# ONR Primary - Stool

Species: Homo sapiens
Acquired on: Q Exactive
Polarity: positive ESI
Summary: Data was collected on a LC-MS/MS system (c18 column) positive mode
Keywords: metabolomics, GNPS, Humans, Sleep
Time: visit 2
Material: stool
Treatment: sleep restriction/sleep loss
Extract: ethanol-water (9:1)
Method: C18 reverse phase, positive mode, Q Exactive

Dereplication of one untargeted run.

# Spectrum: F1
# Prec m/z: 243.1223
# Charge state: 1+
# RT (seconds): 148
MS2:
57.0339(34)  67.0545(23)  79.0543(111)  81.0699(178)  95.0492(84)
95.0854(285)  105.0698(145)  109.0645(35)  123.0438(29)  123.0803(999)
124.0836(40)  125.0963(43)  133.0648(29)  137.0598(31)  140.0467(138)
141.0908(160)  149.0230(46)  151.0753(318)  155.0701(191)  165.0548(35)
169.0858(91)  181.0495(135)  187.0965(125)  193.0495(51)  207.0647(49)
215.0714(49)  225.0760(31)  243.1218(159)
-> The ion is C12H19O5+.
Peak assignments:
243.1218 = precursor
187.0965 = C9H15O4+
181.0495 = C9H9O4+
169.0858 = C9H13O3+
155.0701 = C8H11O3+
151.0753 = C9H11O2+
141.0908 = C8H13O2+
140.0467 = C7H8O3+•
105.0698 = C8H9+
95.0854 = C7H11+
95.0492 = C6H7O+
81.0699 = C6H9+
79.0543 = C6H7+

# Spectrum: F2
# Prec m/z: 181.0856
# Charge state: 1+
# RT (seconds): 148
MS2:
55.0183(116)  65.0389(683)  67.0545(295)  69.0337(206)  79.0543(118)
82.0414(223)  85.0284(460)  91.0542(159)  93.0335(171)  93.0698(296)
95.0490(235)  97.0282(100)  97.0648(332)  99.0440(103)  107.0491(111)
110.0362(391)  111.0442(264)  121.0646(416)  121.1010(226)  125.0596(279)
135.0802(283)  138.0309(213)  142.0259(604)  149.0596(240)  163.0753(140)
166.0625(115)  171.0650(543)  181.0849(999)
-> The ion is C10H13O3+.
Peak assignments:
181.0849 = precursor
166.0625 = C9H10O3+•
163.0753 = C10H11O2+
149.0596 = C9H9O2+
138.0309 = C7H6O3+•
125.0596 = C7H9O2+
121.0646 = C8H9O+
111.0442 = C6H7O2+
110.0362 = C6H6O2+•
107.0491 = C7H7O+
99.0440 = C5H7O2+
97.0648 = C6H9O+
97.0282 = C5H5O2+
95.0490 = C6H7O+
93.0698 = C7H9+
93.0335 = C6H5O+
91.0542 = C7H7+
85.0284 = C4H5O2+
79.0543 = C6H7+
69.0337 = C4H5O+
67.0545 = C5H7+
65.0389 = C5H5+
55.0183 = C3H3O+

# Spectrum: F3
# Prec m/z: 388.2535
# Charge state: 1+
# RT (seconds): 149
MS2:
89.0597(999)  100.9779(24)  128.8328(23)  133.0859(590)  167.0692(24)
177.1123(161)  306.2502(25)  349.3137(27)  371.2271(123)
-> Octaethylene glycol, OCCOCCOCCOCCOCCOCCOCCOCCO; C16H34O9, [M+NH4]+. No standard was run. Class: Organooxygen compounds.
Peak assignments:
371.2271 = C16H35O9+
177.1123 = C8H17O4+ (piece *CCOCCOCCOCCO)
89.0597 = C4H9O2+ (piece *CCOCCO)
Candidates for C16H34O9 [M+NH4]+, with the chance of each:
90% Octaethylene glycol, OCCOCCOCCOCCOCCOCCOCCOCCO
10% something else

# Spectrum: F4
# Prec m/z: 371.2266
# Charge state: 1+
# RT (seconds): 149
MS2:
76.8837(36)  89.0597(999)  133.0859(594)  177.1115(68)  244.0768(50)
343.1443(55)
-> Octaethylene glycol, OCCOCCOCCOCCOCCOCCOCCOCCO; C16H34O9, [M+H]+. No standard was run. Class: Organooxygen compounds.
Peak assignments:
177.1115 = C8H17O4+ (piece *CCOCCOCCOCCO)
89.0597 = C4H9O2+ (piece *CCOCCO)
Candidates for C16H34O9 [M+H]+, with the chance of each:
91% Octaethylene glycol, OCCOCCOCCOCCOCCOCCOCCOCCO
9% something else

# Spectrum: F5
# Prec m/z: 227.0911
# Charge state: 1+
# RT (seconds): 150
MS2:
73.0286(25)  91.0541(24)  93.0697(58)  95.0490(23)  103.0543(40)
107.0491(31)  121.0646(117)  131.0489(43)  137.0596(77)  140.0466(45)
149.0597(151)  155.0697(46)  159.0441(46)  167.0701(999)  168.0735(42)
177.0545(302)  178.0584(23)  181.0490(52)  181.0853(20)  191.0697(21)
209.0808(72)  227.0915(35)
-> The ion is C11H15O5+.
Peak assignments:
227.0915 = precursor
209.0808 = C11H13O4+
181.0490 = C9H9O4+
177.0545 = C10H9O3+
167.0701 = C9H11O3+
159.0441 = C10H7O2+
155.0697 = C8H11O3+
149.0597 = C9H9O2+
137.0596 = C8H9O2+
131.0489 = C9H7O+
121.0646 = C8H9O+
103.0543 = C8H7+
93.0697 = C7H9+

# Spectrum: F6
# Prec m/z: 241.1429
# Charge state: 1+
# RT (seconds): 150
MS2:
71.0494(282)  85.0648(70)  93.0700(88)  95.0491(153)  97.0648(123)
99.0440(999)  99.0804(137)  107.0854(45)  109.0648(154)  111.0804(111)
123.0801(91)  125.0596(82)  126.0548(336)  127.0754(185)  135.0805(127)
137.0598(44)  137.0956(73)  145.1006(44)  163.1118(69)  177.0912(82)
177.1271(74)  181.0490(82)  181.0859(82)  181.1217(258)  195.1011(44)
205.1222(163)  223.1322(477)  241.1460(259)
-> The ion is C13H21O4+.
Peak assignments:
241.1460 = precursor
223.1322 = C13H19O3+
205.1222 = C13H17O2+
195.1011 = C11H15O3+
181.1217 = C11H17O2+
181.0859 = C10H13O3+
177.1271 = C12H17O+
177.0912 = C11H13O2+
163.1118 = C11H15O+
145.1006 = C11H13+
137.0956 = C9H13O+
137.0598 = C8H9O2+
127.0754 = C7H11O2+
125.0596 = C7H9O2+
111.0804 = C7H11O+
109.0648 = C7H9O+
107.0854 = C8H11+
99.0804 = C6H11O+
99.0440 = C5H7O2+
97.0648 = C6H9O+
95.0491 = C6H7O+
93.0700 = C7H9+
85.0648 = C5H9O+
71.0494 = C4H7O+
Candidates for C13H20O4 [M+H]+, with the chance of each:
10% tridecane-2,5,8,11-tetrone, CCC(=O)CCC(=O)CCC(=O)CCC(C)=O
6% tridecane-2,5,8,12-tetrone, CC(=O)CCCC(=O)CCC(=O)CCC(C)=O
6% tridecane-2,5,9,12-tetrone, CC(=O)CCC(=O)CCCC(=O)CCC(C)=O
78% something else

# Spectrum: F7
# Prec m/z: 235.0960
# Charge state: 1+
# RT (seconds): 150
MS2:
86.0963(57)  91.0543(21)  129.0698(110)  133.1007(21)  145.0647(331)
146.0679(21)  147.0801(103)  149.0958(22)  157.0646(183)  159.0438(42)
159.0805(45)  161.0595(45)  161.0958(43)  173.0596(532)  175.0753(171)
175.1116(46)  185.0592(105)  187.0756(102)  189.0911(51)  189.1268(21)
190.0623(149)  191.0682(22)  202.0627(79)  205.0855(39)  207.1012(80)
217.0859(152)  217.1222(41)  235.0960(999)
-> Level 4: C13H15O4+.
Peak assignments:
235.0960 = precursor
217.0859 = C13H13O3+
207.1012 = C12H15O3+
205.0855 = C12H13O3+
202.0627 = C12H10O3+•
190.0623 = C11H10O3+•
189.0911 = C12H13O2+
187.0756 = C12H11O2+
185.0592 = C12H9O2+
175.0753 = C11H11O2+
173.0596 = C11H9O2+
161.0958 = C11H13O+
161.0595 = C10H9O2+
159.0805 = C11H11O+
159.0438 = C10H7O2+
157.0646 = C11H9O+
149.0958 = C10H13O+
147.0801 = C10H11O+
145.0647 = C10H9O+
129.0698 = C10H9+

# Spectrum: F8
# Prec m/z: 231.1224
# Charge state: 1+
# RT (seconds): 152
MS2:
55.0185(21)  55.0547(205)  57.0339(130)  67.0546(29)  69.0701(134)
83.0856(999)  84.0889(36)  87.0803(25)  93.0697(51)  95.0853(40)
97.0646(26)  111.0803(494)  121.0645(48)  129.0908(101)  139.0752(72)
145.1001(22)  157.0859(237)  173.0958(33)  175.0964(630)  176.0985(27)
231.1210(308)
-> The ion is C11H19O5+.
Peak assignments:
231.1210 = precursor
175.0964 = C8H15O4+
157.0859 = C8H13O3+
139.0752 = C8H11O2+
129.0908 = C7H13O2+
121.0645 = C8H9O+
111.0803 = C7H11O+
95.0853 = C7H11+
93.0697 = C7H9+
83.0856 = C6H11+
69.0701 = C5H9+
57.0339 = C3H5O+
55.0547 = C4H7+
Candidates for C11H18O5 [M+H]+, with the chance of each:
24% 8-(oxiran-2-ylmethoxy)-8-oxooctanoic acid, O=C(O)CCCCCCC(=O)OCC1CO1
3% O=C1CCCCCCC(=O)OC(CO)CO1 (in silico)
73% something else

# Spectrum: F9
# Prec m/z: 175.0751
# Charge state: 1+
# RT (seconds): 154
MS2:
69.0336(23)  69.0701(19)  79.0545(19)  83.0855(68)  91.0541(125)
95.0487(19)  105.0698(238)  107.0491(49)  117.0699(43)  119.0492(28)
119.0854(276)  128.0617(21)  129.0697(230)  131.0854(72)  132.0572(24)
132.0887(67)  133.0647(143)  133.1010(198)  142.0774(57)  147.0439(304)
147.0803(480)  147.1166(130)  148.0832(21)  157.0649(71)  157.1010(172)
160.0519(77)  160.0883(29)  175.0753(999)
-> The ion is C11H11O2+.
Peak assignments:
175.0753 = precursor
160.0519 = C10H8O2+•
157.0649 = C11H9O+
147.0803 = C10H11O+
147.0439 = C9H7O2+
133.0647 = C9H9O+
131.0854 = C10H11+
129.0697 = C10H9+
119.0854 = C9H11+
119.0492 = C8H7O+
117.0699 = C9H9+
107.0491 = C7H7O+
105.0698 = C8H9+
95.0487 = C6H7O+
91.0541 = C7H7+
79.0545 = C6H7+
69.0336 = C4H5O+

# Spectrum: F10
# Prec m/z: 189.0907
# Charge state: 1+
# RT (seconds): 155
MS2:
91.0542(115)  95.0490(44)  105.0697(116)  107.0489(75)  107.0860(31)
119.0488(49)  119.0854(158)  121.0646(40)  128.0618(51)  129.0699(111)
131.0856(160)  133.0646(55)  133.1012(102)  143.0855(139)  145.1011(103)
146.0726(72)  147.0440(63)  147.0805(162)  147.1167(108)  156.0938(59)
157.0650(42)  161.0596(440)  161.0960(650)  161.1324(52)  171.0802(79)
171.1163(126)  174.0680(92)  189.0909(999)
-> The ion is C12H13O2+.
Peak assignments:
189.0909 = precursor
174.0680 = C11H10O2+•
171.0802 = C12H11O+
161.0960 = C11H13O+
161.0596 = C10H9O2+
157.0650 = C11H9O+
147.0805 = C10H11O+
147.0440 = C9H7O2+
146.0726 = C10H10O+•
145.1011 = C11H13+
143.0855 = C11H11+
133.0646 = C9H9O+
131.0856 = C10H11+
129.0699 = C10H9+
121.0646 = C8H9O+
119.0854 = C9H11+
119.0488 = C8H7O+
107.0860 = C8H11+
107.0489 = C7H7O+
105.0697 = C8H9+
95.0490 = C6H7O+
91.0542 = C7H7+

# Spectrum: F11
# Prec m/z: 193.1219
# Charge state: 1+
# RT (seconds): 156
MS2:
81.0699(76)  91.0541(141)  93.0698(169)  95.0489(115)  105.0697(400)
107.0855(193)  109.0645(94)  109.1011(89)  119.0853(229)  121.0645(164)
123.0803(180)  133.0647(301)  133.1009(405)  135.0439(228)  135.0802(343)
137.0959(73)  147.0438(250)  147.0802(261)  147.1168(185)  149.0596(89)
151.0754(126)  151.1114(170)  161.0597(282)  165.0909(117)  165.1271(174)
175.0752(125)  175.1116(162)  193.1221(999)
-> The ion is C12H17O2+.
Peak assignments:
193.1221 = precursor
175.1116 = C12H15O+
165.1271 = C11H17O+
165.0909 = C10H13O2+
151.1114 = C10H15O+
151.0754 = C9H11O2+
149.0596 = C9H9O2+
147.1168 = C11H15+
147.0802 = C10H11O+
137.0959 = C9H13O+
135.0439 = C8H7O2+
133.0647 = C9H9O+
121.0645 = C8H9O+
119.0853 = C9H11+
109.1011 = C8H13+
109.0645 = C7H9O+
107.0855 = C8H11+
105.0697 = C8H9+
95.0489 = C6H7O+
93.0698 = C7H9+
91.0541 = C7H7+
81.0699 = C6H9+
Candidates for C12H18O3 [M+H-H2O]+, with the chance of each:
11% Jasmonic acid, CCC=CCC1C(=O)CCC1CC(=O)O
89% something else

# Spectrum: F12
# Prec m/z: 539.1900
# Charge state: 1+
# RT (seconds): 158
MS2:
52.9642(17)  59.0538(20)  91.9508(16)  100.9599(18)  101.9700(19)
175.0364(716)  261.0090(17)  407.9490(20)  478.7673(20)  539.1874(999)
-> No annotation.
